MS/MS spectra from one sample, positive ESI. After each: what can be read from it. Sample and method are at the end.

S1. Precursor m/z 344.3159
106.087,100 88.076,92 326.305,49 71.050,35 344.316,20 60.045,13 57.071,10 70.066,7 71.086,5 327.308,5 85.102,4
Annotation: Fragments: 326.305 C20H40NO2+, 106.087 C4H12NO2+, 88.076 C4H10NO+. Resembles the [M+H]+ spectrum of Lauryl diethanolamide (CCCCCCCCCCCC(=O)N(CCO)CCO, m/z 288.2533); the precursor differs by +C4H8. Likely C20H41NO3, observed as [M+H]+. Treat the relationship as a lead only. tR 6.9 min.

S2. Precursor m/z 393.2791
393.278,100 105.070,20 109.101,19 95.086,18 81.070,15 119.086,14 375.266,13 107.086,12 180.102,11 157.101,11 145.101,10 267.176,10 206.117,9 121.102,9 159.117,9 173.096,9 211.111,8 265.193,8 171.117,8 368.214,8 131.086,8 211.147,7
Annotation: Peaks explained: 119.086 C9H11+, 109.101 C8H13+, 107.086 C8H11+, 105.070 C8H9+, 95.086 C7H11+, 81.070 C6H9+. Tentative composition C27H37O2+. tR 3.6 min.

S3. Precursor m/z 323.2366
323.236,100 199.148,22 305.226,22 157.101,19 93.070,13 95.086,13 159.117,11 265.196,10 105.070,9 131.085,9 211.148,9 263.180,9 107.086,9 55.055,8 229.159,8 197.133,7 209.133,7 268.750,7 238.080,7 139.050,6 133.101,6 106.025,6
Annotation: Assigned ions: 305.226 C23H29+, 199.148 C15H19+, 157.101 C12H13+, 93.070 C7H9+. Ion formula C23H31O+; adduct and structure open. Class: Steroids and steroid derivatives. tR 4.5 min.

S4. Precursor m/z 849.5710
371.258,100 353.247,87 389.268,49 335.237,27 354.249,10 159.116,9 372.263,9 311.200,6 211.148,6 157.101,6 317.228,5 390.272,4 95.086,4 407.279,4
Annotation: Ion formula C48H81O12+; adduct and structure open. Class: Steroids and steroid derivatives. tR 4.3 min.
Possible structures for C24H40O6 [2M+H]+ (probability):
- 0.30 CC(CCC(=O)O)C1CCC2C3C(O)C(O)C4CC(O)CCC4(C)C3CC(O)C12C
- 0.07 1beta-Hydroxycholic acid, CC(CCC(=O)O)C1CCC2C3C(O)CC4CC(O)CC(O)C4(C)C3CC(O)C12C
- 0.06 2b-Hydroxycholate, CC(CCC(=O)O)C1CCC2C3C(O)CC4CC(O)C(O)CC4(C)C3CC(O)C12C
- 0.04 CC(CCC(=O)O)C1CCC2C3C(O)CC4(O)CC(O)CCC4(C)C3CC(O)C12C
- 0.53 something else

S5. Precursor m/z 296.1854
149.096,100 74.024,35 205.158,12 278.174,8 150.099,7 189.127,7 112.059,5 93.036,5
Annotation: Assigned ions: 205.158 C14H21O+, 189.127 C13H17O+, 149.096 C10H13O+, 74.024 C2H4NO2+. Ion C16H26NO4+, likely [M+H]+ of C16H25NO4; structure open. tR 3.0 min.

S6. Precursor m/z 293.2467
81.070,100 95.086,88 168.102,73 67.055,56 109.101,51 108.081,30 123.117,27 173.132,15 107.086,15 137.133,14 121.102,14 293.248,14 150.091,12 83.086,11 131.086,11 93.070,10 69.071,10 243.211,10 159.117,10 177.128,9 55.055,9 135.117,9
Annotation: Main product ions: 123.117 C9H15+, 109.101 C8H13+, 107.086 C8H11+, 95.086 C7H11+, 81.070 C6H9+, 67.055 C5H7+. Ion formula C19H33O2+; adduct and structure open. tR 5.4 min.

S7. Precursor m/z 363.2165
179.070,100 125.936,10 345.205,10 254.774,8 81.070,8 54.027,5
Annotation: Assigned ions: 179.070 C10H11O3+, 81.070 C6H9+. Ion formula C21H31O5+; adduct and structure open. tR 5.6 min.

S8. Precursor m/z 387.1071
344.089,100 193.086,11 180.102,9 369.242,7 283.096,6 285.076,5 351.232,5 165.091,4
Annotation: Fragment formulas: 285.076 C16H13O5+, 283.096 C17H15O4+, 193.086 C11H13O3+, 165.091 C10H13O2+. Ion formula C20H19O8+; adduct and structure open. tR 3.3 min.

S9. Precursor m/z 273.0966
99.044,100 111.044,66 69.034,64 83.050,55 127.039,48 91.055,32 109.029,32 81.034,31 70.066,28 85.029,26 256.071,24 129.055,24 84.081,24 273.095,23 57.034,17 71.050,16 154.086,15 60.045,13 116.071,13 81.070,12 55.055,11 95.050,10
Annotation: Fragments: 111.044 C6H7O2+, 99.044 C5H7O2+, 83.050 C5H7O+, 69.034 C4H5O+. Best formula C12H16O7 as [M+H]+; not identified further. tR 0.5 min.

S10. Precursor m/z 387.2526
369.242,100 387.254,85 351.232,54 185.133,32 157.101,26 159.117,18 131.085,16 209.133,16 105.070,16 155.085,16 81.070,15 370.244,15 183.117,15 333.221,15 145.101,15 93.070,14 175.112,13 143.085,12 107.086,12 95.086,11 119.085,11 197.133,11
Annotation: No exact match. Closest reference: Carda-5,20(22)-dienolide, 3,14-dihydroxy-, (3beta,9xi)-, CC12CCC(O)CC1=CCC1C2CCC2(C)C(C3=CC(=O)OC3)CCC12O ([M+H]+ 373.2373), shifted by +14.0157 (+CH2). Formula C24H34O4, [M+H]+. Treat the relationship as a lead only. tR 3.6 min.

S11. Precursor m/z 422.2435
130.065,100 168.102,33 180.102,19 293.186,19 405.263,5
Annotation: Ion C25H32N3O3+, likely [M+H]+ of C25H31N3O3; structure open. tR 4.9 min.

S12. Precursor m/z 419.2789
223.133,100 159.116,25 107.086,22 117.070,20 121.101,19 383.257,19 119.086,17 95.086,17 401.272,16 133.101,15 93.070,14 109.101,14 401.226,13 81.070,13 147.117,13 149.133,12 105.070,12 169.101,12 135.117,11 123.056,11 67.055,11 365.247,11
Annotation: Main product ions: 223.133 C13H19O3+, 159.116 C12H15+, 121.101 C9H13+, 119.086 C9H11+, 117.070 C9H9+, 107.086 C8H11+. Ion formula C25H39O5+; adduct and structure open. tR 4.4 min.

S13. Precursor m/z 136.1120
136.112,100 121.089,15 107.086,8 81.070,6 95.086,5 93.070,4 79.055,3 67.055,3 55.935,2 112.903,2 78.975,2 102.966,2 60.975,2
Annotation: Peaks explained: 107.086 C8H11+, 95.086 C7H11+, 81.070 C6H9+. Ion formula C9H14N+; adduct and structure open. tR 5.7 min.

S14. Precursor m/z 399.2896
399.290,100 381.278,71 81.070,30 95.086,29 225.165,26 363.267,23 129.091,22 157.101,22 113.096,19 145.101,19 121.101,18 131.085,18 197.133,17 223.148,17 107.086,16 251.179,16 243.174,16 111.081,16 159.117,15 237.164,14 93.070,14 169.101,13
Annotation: Ion formula C26H39O3+; adduct and structure open. Class: Steroids and steroid derivatives. tR 3.2 min.

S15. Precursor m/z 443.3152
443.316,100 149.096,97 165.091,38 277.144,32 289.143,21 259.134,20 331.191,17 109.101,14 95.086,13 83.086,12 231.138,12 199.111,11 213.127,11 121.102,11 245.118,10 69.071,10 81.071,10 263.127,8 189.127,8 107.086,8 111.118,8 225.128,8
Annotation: Fragments: 277.144 C16H21O4+, 165.091 C10H13O2+, 149.096 C10H13O+. Ion formula C28H43O4+; adduct and structure open. tR 6.7 min.

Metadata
Organism: Rattus norvegicus
Instrument: Q Exactive
Preparation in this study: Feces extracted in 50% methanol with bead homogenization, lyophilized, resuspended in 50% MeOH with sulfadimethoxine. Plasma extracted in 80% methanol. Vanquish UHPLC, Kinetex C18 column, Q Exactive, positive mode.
Time: time point 3
Strain: Sprague Dawley
Sleep: ad libitum
Extract: methanol-water methanol-water (1:1)
Material: feces
Method: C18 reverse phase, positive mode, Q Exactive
Treatment: prebiotic diet (GOS and polydextrose)
Latitude and longitude as deposited: 42.06 N, 87.67 W
Project: ONR Primary - Stool and Plasma
Keywords: ONR, GNPS, Metabolomics, Rat, Feces, Blood
Repository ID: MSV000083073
